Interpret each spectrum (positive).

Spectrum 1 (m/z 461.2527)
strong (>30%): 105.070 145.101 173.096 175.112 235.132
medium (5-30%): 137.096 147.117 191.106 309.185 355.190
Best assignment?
The ion is C26H37O7+. Estimated probability 0.97. Energy setting: 27.5.
Fragment ions: 105.070 C8H9+ | 137.096 C9H13O+ | 145.101 C11H13+ | 147.117 C11H15+ | 173.096 C12H13O+ | 175.112 C12H15O+ | 191.106 C12H15O2+ | 235.132 C14H19O3+ | 309.185 C21H25O2+ | 355.190 C22H27O4+

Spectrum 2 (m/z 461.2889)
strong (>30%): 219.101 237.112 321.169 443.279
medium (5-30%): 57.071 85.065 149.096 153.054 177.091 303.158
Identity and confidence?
The ion is C27H41O6+. Estimated probability 1.00. Energy setting: 27.5.
Fragment ions: 57.071 C4H9+ | 85.065 C5H9O+ | 149.096 C10H13O+ | 153.054 C8H9O3+ | 177.091 C11H13O2+ | 219.101 C13H15O3+ | 237.112 C13H17O4+ | 303.158 C18H23O4+ | 321.169 C18H25O5+ | 443.279 C27H39O5+

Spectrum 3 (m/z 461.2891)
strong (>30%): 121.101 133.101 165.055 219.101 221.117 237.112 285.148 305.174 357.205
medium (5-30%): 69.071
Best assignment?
The ion is C27H41O6+. Estimated probability 1.00. Energy setting: 27.5.
Fragment ions: 69.071 C5H9+ | 121.101 C9H13+ | 133.101 C10H13+ | 165.055 C9H9O3+ | 219.101 C13H15O3+ | 221.117 C13H17O3+ | 237.112 C13H17O4+ | 285.148 C18H21O3+ | 305.174 C18H25O4+ | 357.205 C22H29O4+

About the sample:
Source given for the study: Hypericum longistylum
Acquired on: Q Exactive
Study: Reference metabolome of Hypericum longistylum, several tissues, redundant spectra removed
